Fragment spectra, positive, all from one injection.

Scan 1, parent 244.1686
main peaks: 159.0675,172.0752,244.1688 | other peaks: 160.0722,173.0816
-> [M+H]+ of C16H21NO: HHQ, CCCCCCCc1cc(=O)c2ccccc2[nH]1. Estimated probability 1.00. Eluted at 5.4 min.
Peak formulas, by exact mass: 244.1688 C16H22NO+ precursor | 172.0752 C11H10NO+ (*CCc1cc(=O)c2ccccc2[nH]1) | 159.0675 C10H9NO+•
Structure candidates for C16H21NO [M+H]+, most likely first: HHQ, CCCCCCCc1cc(=O)c2ccccc2[nH]1 100% | none of these 0%

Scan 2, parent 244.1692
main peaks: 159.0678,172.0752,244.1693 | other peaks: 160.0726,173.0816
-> [M+H]+ of C16H21NO: HHQ, CCCCCCCc1cc(=O)c2ccccc2[nH]1. Estimated probability 1.00. Eluted at 5.4 min.
Peak formulas, by exact mass: 244.1693 C16H22NO+ precursor | 172.0752 C11H10NO+ (*CCc1cc(=O)c2ccccc2[nH]1) | 159.0678 C10H9NO+•
Structure candidates for C16H21NO [M+H]+, most likely first: HHQ, CCCCCCCc1cc(=O)c2ccccc2[nH]1 100% | none of these 0%

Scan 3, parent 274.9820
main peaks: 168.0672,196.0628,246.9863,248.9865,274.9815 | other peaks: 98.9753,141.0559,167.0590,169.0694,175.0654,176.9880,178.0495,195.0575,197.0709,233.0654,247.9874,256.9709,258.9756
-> Likely formula C12H7BrN2O ([M+H]+, ion C12H8BrN2O+). Estimated probability 0.95. Eluted at 5.5 min.
Peak formulas, by exact mass: 274.9815 C12H8BrN2O+ precursor | 256.9709 C12H6BrN2+ loss of H2O | 246.9863 C11H8BrN2+ loss of CO | 196.0628 C12H8N2O+• | 168.0672 C11H8N2+• | 167.0590 C11H7N2+
Structure candidates for C12H7BrN2O [M+H]+, most likely first: 2-Bromo-1-hydroxyphenazine, O=c1c(Br)ccc2[nH]c3ccccc3nc1-2 12% | 4-bromophenazin-1-ol, Oc1ccc(Br)c2nc3ccccc3nc12 8% | 6-bromophenazin-1-ol, Oc1cccc2nc3c(Br)cccc3nc12 6% | Oc1ccc2nc3ccccc3nc2c1Br (in silico) 4% | Oc1cc2nc3ccccc3nc2cc1Br (in silico) 3% | none of these 67%

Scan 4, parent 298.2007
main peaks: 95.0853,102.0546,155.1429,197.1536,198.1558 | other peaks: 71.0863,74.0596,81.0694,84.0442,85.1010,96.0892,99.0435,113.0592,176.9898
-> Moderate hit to 3-oxo-C12 homoserine lactone, CCCCCCCCCC(=O)CC(=O)NC1CCOC1=O; C16H27NO4 as [M+H]+. The formula is firmer than the structure. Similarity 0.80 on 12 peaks. Eluted at 5.9 min.
Peak formulas, by exact mass: 197.1536 C12H21O2+ | 155.1429 C10H19O+ | 102.0546 C4H8NO2+ | 95.0853 C7H11+ | 85.1010 C6H13+ | 84.0442 C4H6NO+ | 81.0694 C6H9+

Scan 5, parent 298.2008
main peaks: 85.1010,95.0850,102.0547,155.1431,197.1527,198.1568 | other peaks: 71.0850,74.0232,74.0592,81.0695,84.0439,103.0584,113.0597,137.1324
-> Tentative: 3-oxo-C12 homoserine lactone (C16H27NO4, [M+H]+), C(=O)(CC(=O)CCCCCCCCC)NC1CCOC1=O, or a close isomer. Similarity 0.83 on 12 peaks. Eluted at 5.9 min.
Peak formulas, by exact mass: 197.1527 C12H21O2+ | 155.1431 C10H19O+ | 102.0547 C4H8NO2+ | 95.0850 C7H11+ | 85.1010 C6H13+ | 84.0439 C4H6NO+ | 81.0695 C6H9+

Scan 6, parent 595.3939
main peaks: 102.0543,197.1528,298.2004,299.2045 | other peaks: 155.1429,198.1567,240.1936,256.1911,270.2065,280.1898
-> Composition C32H55N2O8+; not identified further. Likely class: Carboxylic acids and derivatives. Estimated probability 0.98. Eluted at 5.9 min.
Peak formulas, by exact mass: 298.2004 C16H28NO4+ | 270.2065 C15H28NO3+ | 240.1936 C14H26NO2+ | 197.1528 C12H21O2+ | 155.1429 C10H19O+ | 102.0543 C4H8NO2+

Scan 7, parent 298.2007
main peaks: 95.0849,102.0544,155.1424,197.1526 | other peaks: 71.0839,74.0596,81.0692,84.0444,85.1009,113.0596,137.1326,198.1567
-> Level 2: 3-oxo-C12 homoserine lactone | C16H27NO4 | [M+H]+ | CCCCCCCCCC(=O)CC(=O)NC1CCOC1=O. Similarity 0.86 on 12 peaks. Eluted at 5.9 min.
Peak formulas, by exact mass: 197.1526 C12H21O2+ (*C(=O)CC(=O)CCCCCCCCC) | 155.1424 C10H19O+ (*C(=O)CCCCCCCCC) | 102.0544 C4H8NO2+ (*NC1CCOC1=O) | 95.0849 C7H11+ | 85.1009 C6H13+ (*CCCCCC) | 84.0444 C4H6NO+ | 81.0692 C6H9+

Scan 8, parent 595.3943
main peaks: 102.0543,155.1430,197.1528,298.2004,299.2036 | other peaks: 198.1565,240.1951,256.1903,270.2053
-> Composition C32H55N2O8+; not identified further. Likely class: Carboxylic acids and derivatives. Estimated probability 0.98. Eluted at 6.0 min.
Peak formulas, by exact mass: 298.2004 C16H28NO4+ | 270.2053 C15H28NO3+ | 256.1903 C14H26NO3+ | 240.1951 C14H26NO2+ | 197.1528 C12H21O2+ | 155.1430 C10H19O+ | 102.0543 C4H8NO2+

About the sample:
Instrument: impact
Setting: static 24-well plate, 37 C
Material: PA mix standards: phenazines, quinolones, homoserine lactones, rhamnolipids
Run type: standard
Time: 72 h
Title: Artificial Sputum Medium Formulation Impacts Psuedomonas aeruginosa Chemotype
